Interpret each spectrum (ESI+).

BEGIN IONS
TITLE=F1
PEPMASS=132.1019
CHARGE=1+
58.066 3
62.983 10
70.066 7 C4H8N+ (loss of C2H6O2)
72.082 20 C4H10N+ (loss of C2H4O2)
74.024 4
84.045 6 C4H6NO+ (loss of C2H8O)
84.081 4
86.097 100 C5H12N+ (loss of CH2O2)
87.100 6
88.076 4
88.113 11 C5H14N+ (loss of CO2)
90.056 15 C3H8NO2+ (loss of C3H6)
90.092 25 C4H12NO+ (loss of C2H2O)
102.092 7 C5H12NO+ (loss of CH2O)
116.071 4 C5H10NO2+ (loss of CH4)
128.954 34
130.159 14
132.102 4 C6H14NO2+ precursor
END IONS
C6H14NO2+; most likely C6H13NO2 as [M+H]+. No structure assigned. Retention 1.1 min. Collision energy 30.
Structure candidates for C6H13NO2 [M+H]+, most likely first: Leucine, CC(C)CC(N)C(=O)O 0.46 | Isoleucine, CCC(C)C(N)C(=O)O 0.06 | something else 0.48

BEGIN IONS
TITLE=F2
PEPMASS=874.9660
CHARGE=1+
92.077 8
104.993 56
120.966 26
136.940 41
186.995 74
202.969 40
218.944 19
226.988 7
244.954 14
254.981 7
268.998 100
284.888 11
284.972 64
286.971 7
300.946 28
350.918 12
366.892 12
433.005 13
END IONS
Not annotated. Retention 1.1 min. Collision energy 30.

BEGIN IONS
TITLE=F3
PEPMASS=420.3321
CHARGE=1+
57.071 22 C4H9+
71.086 17 C5H11+
75.047 11
140.147 13
171.138 100 C10H19O2+
172.142 16
292.994 17
END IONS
C22H46NO6+; most likely C22H42O6 as [M+NH4]+. No structure assigned. Retention 0.1 min. Collision energy 30.
Structure candidates for C22H42O6 [M+NH4]+, most likely first: Triethylene glycol bis(2-ethylhexanoate), CCCCC(CC)C(=O)OCCOCCOCCOC(=O)C(CC)CCCC 0.22 | something else 0.78

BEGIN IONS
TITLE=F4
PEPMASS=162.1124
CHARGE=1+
60.082 16 C3H10N+
61.085 1
62.983 3
72.082 1
85.029 4 C4H5O2+ (loss of C3H11NO)
98.985 2
100.076 1
101.060 1
102.092 5 C5H12NO+ (loss of C2H4O2)
103.039 22 C4H7O3+ (loss of C3H9N)
104.043 1
160.133 2
162.112 100 C7H16NO3+ precursor
END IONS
Composition C7H16NO3+; not identified further. Retention 1.0 min. Collision energy 30.

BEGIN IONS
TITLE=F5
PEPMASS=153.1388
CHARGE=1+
55.055 5 C4H7+ (loss of C5H10N2)
56.050 4 C3H6N+ (loss of C6H11N)
57.071 12 C4H9+ (loss of C5H8N2)
58.066 84 C3H8N+ (loss of C6H9N)
70.066 9 C4H8N+ (loss of C5H9N)
71.086 91 C5H11+ (loss of C4H6N2)
72.082 40 C4H10N+ (loss of C5H7N)
73.077 4 C3H9N2+ (loss of C6H8)
82.066 6 C5H8N+ (loss of C4H9N)
84.081 11 C5H10N+ (loss of C4H7N)
85.077 4
86.097 39 C5H12N+ (loss of C4H5N)
96.081 17 C6H10N+ (loss of C3H7N)
98.097 16 C6H12N+ (loss of C3H5N)
113.108 4 C6H13N2+ (loss of C3H4)
114.092 8
138.128 16
153.139 100 C9H17N2+ precursor
END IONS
Composition C9H17N2+; not identified further. Retention 0.7 min. Collision energy 30.

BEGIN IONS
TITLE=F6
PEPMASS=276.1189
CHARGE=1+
84.045 37 C4H6NO+
85.049 3
97.029 5
101.072 8 C4H9N2O+
102.055 21 C4H8NO2+
130.050 100 C5H8NO3+
131.054 5
147.076 35 C5H11N2O3+
148.061 21 C5H10NO4+
148.080 3
154.942 3
168.066 4 C8H10NO3+
196.060 3 C9H10NO4+ (loss of CH8N2O2)
213.087 3 C9H13N2O4+ (loss of CH5NO2)
213.941 4
214.071 3
241.082 3 C10H13N2O5+ (loss of H2O + NH3)
260.076 3
END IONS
[M+H]+ of Glu-Gln (C10H17N3O6); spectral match. NC(=O)CCC(NC(=O)C(N)CCC(=O)O)C(=O)O The isomer gamma-Glutamylglutamine (NC(=O)CCC(NC(=O)CCC(N)C(=O)O)C(=O)O) fits about as well. Retention 0.9 min. Collision energy 30.

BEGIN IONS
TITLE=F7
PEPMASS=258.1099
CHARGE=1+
60.082 2 C3H10N+
86.097 6 C5H12N+
98.985 1
104.107 100 C5H14NO+
105.111 6
125.000 9 C2H6O4P+
184.073 8 C5H15NO4P+ (loss of C3H6O2)
258.110 14 C8H21NO6P+ precursor
END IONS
Glycero-3-phosphocholine, C8H21NO6P, [M]+, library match (level 2). SMILES C[N+](C)(C)CCOP(=O)(O)OCC(O)CO. Belongs to Glycerophospholipids. Retention 0.9 min. Collision energy 30.

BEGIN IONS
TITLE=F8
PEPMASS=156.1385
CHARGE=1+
57.071 15 C4H9+ (loss of C5H9NO)
58.066 97 C3H8N+ (loss of C6H10O)
70.066 35 C4H8N+ (loss of C5H10O)
71.086 100 C5H11+ (loss of C4H7NO)
72.082 69 C4H10N+ (loss of C5H8O)
82.066 13 C5H8N+ (loss of C4H10O)
84.081 17 C5H10N+ (loss of C4H8O)
86.097 71 C5H12N+ (loss of C4H6O)
96.081 82 C6H10N+ (loss of C3H8O)
98.097 27 C6H12N+ (loss of C3H6O)
98.976 16
113.107 10
114.092 15 C6H12NO+ (loss of C3H6)
116.107 11 C6H14NO+ (loss of C3H4)
138.128 26 C9H16N+ (loss of H2O)
153.139 70
154.143 12
156.139 48 C9H18NO+ precursor
END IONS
C9H18NO+; most likely C9H17NO as [M+H]+. No structure assigned. Retention 0.1 min. Collision energy 30.

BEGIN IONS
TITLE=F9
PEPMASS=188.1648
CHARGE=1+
52.912 7
112.113 13 C7H14N+ (loss of C3H8O2)
149.024 24
170.154 100 C10H20NO+ (loss of H2O)
171.157 16
END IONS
Composition C10H22NO2+; not identified further. Retention 0.1 min. Collision energy 30.

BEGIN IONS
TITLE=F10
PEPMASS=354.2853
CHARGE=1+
59.050 17 C3H7O+
59.061 4
87.045 11 C4H7O2+
101.097 6 C6H13O+
103.076 100 C5H11O2+
104.079 6
119.070 4
130.038 4
144.839 3
END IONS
C17H40NO6+; most likely C17H36O6 as [M+NH4]+. No structure assigned. Likely class: Organooxygen compounds. Retention 0.4 min. Collision energy 30.
Structure candidates for C17H36O6 [M+NH4]+, most likely first: CCCCOCCOCCOCOCCOCCOCCCC 0.40 | something else 0.60

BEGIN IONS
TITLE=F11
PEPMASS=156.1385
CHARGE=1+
56.050 8 C3H6N+
57.071 12 C4H9+ (loss of C5H9NO)
58.066 88 C3H8N+ (loss of C6H10O)
70.066 25 C4H8N+ (loss of C5H10O)
71.086 100 C5H11+ (loss of C4H7NO)
72.082 44 C4H10N+ (loss of C5H8O)
72.090 6
84.082 11 C5H10N+ (loss of C4H8O)
86.097 39 C5H12N+ (loss of C4H6O)
96.081 44 C6H10N+ (loss of C3H8O)
98.097 20 C6H12N+ (loss of C3H6O)
98.976 15
114.092 8 C6H12NO+ (loss of C3H6)
116.986 6
138.128 18 C9H16N+ (loss of H2O)
153.139 34
154.142 6
156.139 29 C9H18NO+ precursor
END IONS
C9H18NO+; most likely C9H17NO as [M+H]+. No structure assigned. Retention 0.7 min. Collision energy 30.

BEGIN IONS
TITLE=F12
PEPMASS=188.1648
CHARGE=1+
83.086 11 C6H11+
88.022 14
92.079 12
101.878 11
104.993 20
112.113 14 C7H14N+ (loss of C3H8O2)
149.023 31
155.129 12
170.154 100 C10H20NO+ (loss of H2O)
END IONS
Composition C10H22NO2+; not identified further. Retention 0.5 min. Collision energy 30.

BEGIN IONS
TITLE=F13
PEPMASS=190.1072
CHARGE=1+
84.045 69 C4H6NO+
85.029 3
85.048 3
88.022 3
102.055 13 C4H8NO2+ (loss of C4H8O2)
130.050 100 C5H8NO3+ (loss of C3H8O)
131.034 2
131.054 6
146.081 1
148.060 15 C5H10NO4+ (loss of C3H6)
170.154 2
END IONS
Composition C8H16NO4+; not identified further. Likely class: Carboxylic acids and derivatives. Retention 0.9 min. Collision energy 30.

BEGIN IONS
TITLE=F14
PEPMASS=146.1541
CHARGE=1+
58.066 29 C3H8N+ (loss of C5H12O)
60.082 14 C3H10N+ (loss of C5H10O)
61.029 24
62.061 7 C2H8NO+ (loss of C6H12)
86.060 5
86.097 62 C5H12N+ (loss of C3H8O)
87.100 5
88.076 6 C4H10NO+ (loss of C4H10)
88.113 10 C5H14N+ (loss of C3H6O)
100.113 20 C6H14N+ (loss of C2H6O)
102.092 9 C5H12NO+ (loss of C3H8)
102.128 100 C6H16N+ (loss of C2H4O)
103.087 5
103.132 13
104.107 69 C5H14NO+ (loss of C3H6)
121.966 6
128.107 5
146.154 97 C8H20NO+ precursor
END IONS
Composition C8H20NO+; not identified further. Likely class: Organonitrogen compounds. Retention 0.0 min. Collision energy 30.

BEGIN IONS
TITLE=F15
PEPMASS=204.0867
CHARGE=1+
60.045 7 C2H6NO+
96.045 9 C5H6NO+
98.060 12 C5H8NO+
102.092 6 C5H12NO+
118.968 11
119.019 10
126.055 33 C6H8NO2+ (loss of C2H6O3)
138.055 100 C7H8NO2+ (loss of CH6O3)
139.058 8
142.035 22
144.065 51 C6H10NO3+ (loss of C2H4O2)
149.024 6
160.046 12
168.065 16
177.981 13
179.979 8
186.076 12 C8H12NO4+ (loss of H2O)
202.180 12
END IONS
Composition C8H14NO5+; not identified further. Retention 0.8 min. Collision energy 30.

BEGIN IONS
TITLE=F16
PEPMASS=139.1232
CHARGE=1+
55.055 3
56.050 16 C3H6N+ (loss of C5H9N)
56.966 2
57.071 7 C4H9+ (loss of C4H6N2)
58.066 100 C3H8N+ (loss of C5H7N)
67.055 3
70.066 7 C4H8N+ (loss of C4H7N)
72.082 39 C4H10N+ (loss of C4H5N)
83.086 2
84.081 26 C5H10N+ (loss of C3H5N)
86.097 4
98.976 3
100.112 1
116.972 5
116.986 2
117.970 2
124.112 4
139.123 16 C8H15N2+ precursor
END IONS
Composition C8H15N2+; not identified further. Retention 0.1 min. Collision energy 30.

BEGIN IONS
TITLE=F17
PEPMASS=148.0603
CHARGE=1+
56.050 2 C3H6N+ (loss of C2H4O4)
84.045 100 C4H6NO+ (loss of CH2O2 + H2O)
85.029 2 C4H5O2+ (loss of CH5NO2)
85.048 5
102.055 39 C4H8NO2+ (loss of CH2O2)
103.059 2
130.050 31 C5H8NO3+ (loss of H2O)
131.054 2
148.060 8 C5H10NO4+ precursor
END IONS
[M+H]+, C5H9NO4, O=C(O)C(N)CCC(=O)O, glutamic acid [level 2]. Compound class: Organic acids and derivatives / Carboxylic acids and derivatives. Possibly an in-source product of F13. Retention 0.9 min. Collision energy 30.

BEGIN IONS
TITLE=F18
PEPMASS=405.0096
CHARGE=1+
69.034 2 C4H5O+
92.079 2
97.029 100 C5H5O2+
98.032 6
113.035 2 C4H5N2O2+
176.994 1
227.065 1
END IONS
C9H14N2O12P2, seen as [M+H]+. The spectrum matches Uridine 5'-diphosphate, O=c1ccn(C2OC(COP(=O)(O)OP(=O)(O)O)C(O)C2O)c(=O)[nH]1 (MSI level 2). Class: Nucleosides, nucleotides, and analogues > Pyrimidine nucleotides. Retention 0.8 min. Collision energy 30.

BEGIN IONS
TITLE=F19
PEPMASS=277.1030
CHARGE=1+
84.045 95 C4H6NO+
85.048 5
97.029 4
98.976 11
102.055 46 C4H8NO2+
130.050 91 C5H8NO3+
131.053 6
136.049 4
148.060 100 C5H10NO4+
149.023 11 C8H5O3+
149.064 9
158.012 4
168.065 5
176.983 7
194.995 4
214.070 15
260.077 15 C10H14NO7+ (loss of NH3)
277.103 7 C10H17N2O7+ precursor
END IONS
[M+H]+ of .gamma.-Glutamyl-L-glutamic Acid (C10H16N2O7); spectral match. NC(CCC(=O)NC(CCC(=O)O)C(=O)O)C(=O)O. Retention 0.8 min. Collision energy 30.

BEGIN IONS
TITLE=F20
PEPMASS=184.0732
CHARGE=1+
60.082 9 C3H10N+
71.074 1
86.097 43 C5H12N+ (loss of H3PO4)
87.100 2
98.985 1
104.107 1
125.000 27 C2H6O4P+ (loss of C3H9N)
126.003 1
184.073 100 C5H15NO4P+ precursor
END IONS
Composition C5H15NO4P+; not identified further. Possibly formed in the source. Retention 0.9 min. Collision energy 30.

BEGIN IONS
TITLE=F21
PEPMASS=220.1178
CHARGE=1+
72.045 10 C3H6NO+
76.022 6
84.045 7
85.065 7 C5H9O+
90.056 100 C3H8NO2+
98.024 10 C4H4NO2+
98.976 6
98.985 10
103.076 9 C5H11O2+
116.035 14 C4H6NO3+
124.076 8 C7H10NO+ (loss of C2H8O4)
130.050 12
142.087 5 C7H12NO2+ (loss of C2H6O3)
184.061 4
184.097 22 C9H14NO3+ (loss of 2 H2O)
185.100 3
202.107 29 C9H16NO4+ (loss of H2O)
220.118 31 C9H18NO5+ precursor
END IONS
pantothenic acid, C9H17NO5, [M+H]+, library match (level 2). SMILES CC(C)(CO)C(O)C(=O)NCCC(=O)O Stereochemistry is not determined. Belongs to Organic oxygen compounds > Organooxygen compounds. Retention 0.9 min. Collision energy 30.

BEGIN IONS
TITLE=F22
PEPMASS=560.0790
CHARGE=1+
97.029 7 C5H5O2+
136.062 100
136.941 2
137.065 4
157.054 2
220.210 2
244.844 2
247.951 2
303.723 2
348.071 11
428.035 4
END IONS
[M+H]+ of C15H23N5O14P2: Adenosine 5'-diphosphoribose, Nc1ncnc2c1ncn2C1OC(COP(=O)(O)OP(=O)(O)OCC(O)C(O)C(O)C=O)C(O)C1O, or an isomer much like it. Likely class: Purine nucleotides. Retention 0.8 min. Collision energy 30.
Structure candidates for C15H23N5O14P2 [M+H]+, most likely first: Adenosine 5'-diphosphoribose, Nc1ncnc2c1ncn2C1OC(COP(=O)(O)OP(=O)(O)OCC2OC(O)C(O)C2O)C(O)C1O 0.13 | something else 0.87

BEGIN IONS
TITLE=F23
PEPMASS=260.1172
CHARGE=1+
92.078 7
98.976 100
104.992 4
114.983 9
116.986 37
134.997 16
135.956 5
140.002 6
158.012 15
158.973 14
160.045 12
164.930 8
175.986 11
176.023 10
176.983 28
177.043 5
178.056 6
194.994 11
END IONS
Not annotated. Retention 0.7 min. Collision energy 30.

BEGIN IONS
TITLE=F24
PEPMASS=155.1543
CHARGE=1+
56.050 2 C3H6N+ (loss of C6H13N)
57.071 2 C4H9+ (loss of C5H10N2)
58.066 26 C3H8N+ (loss of C6H11N)
70.066 6 C4H8N+ (loss of C5H11N)
71.086 28 C5H11+ (loss of C4H8N2)
72.082 12 C4H10N+ (loss of C5H9N)
72.090 2
82.066 2 C5H8N+ (loss of C4H11N)
84.081 2 C5H10N+ (loss of C4H9N)
86.097 10 C5H12N+ (loss of C4H7N)
88.040 2
96.081 13 C6H10N+ (loss of C3H9N)
98.097 5 C6H12N+ (loss of C3H7N)
98.976 2
114.092 2
138.128 4 C9H16N+ (loss of NH3)
153.139 19
155.154 100 C9H19N2+ precursor
END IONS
Composition C9H19N2+; not identified further. Retention 0.8 min. Collision energy 30.

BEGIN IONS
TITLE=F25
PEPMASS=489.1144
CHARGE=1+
86.097 3 C5H12N+
92.080 2
104.107 2 C5H14NO+ choline
104.947 2
112.051 3 C4H6N3O+
148.060 5
184.073 63
185.076 4
226.083 4 C9H12N3O4+
246.029 2 C5H14NO6P2+
264.039 100 C7H11N3O6P+
265.043 6
266.043 2
280.096 3 C10H19NO6P+
298.143 2
360.060 19 C12H15N3O8P+
378.072 5
426.685 2
END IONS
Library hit: Citicoline; C14H26N4O11P2; [M+H]+; C[N+](C)(C)CCOP(=O)([O-])OP(=O)(O)OCC1OC(n2ccc(N)nc2=O)C(O)C1O. Retention 0.9 min. Collision energy 30.

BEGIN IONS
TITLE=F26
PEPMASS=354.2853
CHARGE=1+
55.055 2
59.050 23 C3H7O+
87.045 12 C4H7O2+
101.096 8 C6H13O+
103.076 100 C5H11O2+
104.079 5
107.071 3
119.070 4
192.872 3
197.218 3
249.999 4
END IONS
C17H40NO6+; most likely C17H36O6 as [M+NH4]+. No structure assigned. Likely class: Organooxygen compounds. Retention 0.0 min. Collision energy 30.
Structure candidates for C17H36O6 [M+NH4]+, most likely first: CCCCOCCOCCOCOCCOCCOCCCC 0.41 | something else 0.59

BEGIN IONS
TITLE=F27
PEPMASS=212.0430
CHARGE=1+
87.056 4 C3H7N2O+
90.056 100 C3H8NO2+
91.059 4
92.079 1
97.029 5
114.067 71 C4H8N3O+ (loss of H3PO4)
115.050 5 C4H7N2O2+ (loss of H4NO3P)
115.070 3
122.996 20
123.980 14 CH3NO4P+ (loss of C3H8N2O)
132.077 4 C4H10N3O2+ (loss of HPO3)
167.022 4 C3H8N2O4P+ (loss of CH3NO)
170.154 3
194.032 7 C4H9N3O4P+ (loss of H2O)
195.017 14 C4H8N2O5P+ (loss of NH3)
212.043 52 C4H11N3O5P+ precursor
END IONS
Putatively Phosphocreatine (C4H10N3O5P, [M+H]+): CN(CC(=O)O)C(=N)NP(=O)(O)O. Retention 0.9 min. Collision energy 30.

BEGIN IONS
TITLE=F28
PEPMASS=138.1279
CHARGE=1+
56.050 16 C3H6N+ (loss of C6H10)
56.966 11
57.071 9 C4H9+ (loss of C5H7N)
58.066 100 C3H8N+ (loss of C6H8)
70.066 9 C4H8N+ (loss of C5H8)
72.082 34 C4H10N+ (loss of C5H6)
84.081 20 C5H10N+ (loss of C4H6)
86.097 6 C5H12N+ (loss of C4H4)
93.037 10
98.976 31
116.972 36
116.986 15
117.970 13
121.040 16
136.022 6
136.062 27
136.112 15
138.128 42 C9H16N+ precursor
END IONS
Composition C9H16N+; not identified further. Retention 0.6 min. Collision energy 30.

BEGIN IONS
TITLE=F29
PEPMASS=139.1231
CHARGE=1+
55.055 3
56.050 18 C3H6N+ (loss of C5H9N)
57.071 7 C4H9+ (loss of C4H6N2)
58.066 100 C3H8N+ (loss of C5H7N)
67.055 2
70.066 10 C4H8N+ (loss of C4H7N)
72.082 37 C4H10N+ (loss of C4H5N)
82.066 2
84.081 22 C5H10N+ (loss of C3H5N)
86.097 5 C5H12N+ (loss of C3H3N)
97.065 2
98.976 5
116.972 8
116.986 2
117.970 3
118.967 2
124.112 4
139.123 19 C8H15N2+ precursor
END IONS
Composition C8H15N2+; not identified further. Retention 0.7 min. Collision energy 30.

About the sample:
Organism: Homo sapiens
MS platform: Thermo Q Exactive Orbitrap
Strain: THP1
Genotype: IFITM3 overexpression
Material: cultured cells
This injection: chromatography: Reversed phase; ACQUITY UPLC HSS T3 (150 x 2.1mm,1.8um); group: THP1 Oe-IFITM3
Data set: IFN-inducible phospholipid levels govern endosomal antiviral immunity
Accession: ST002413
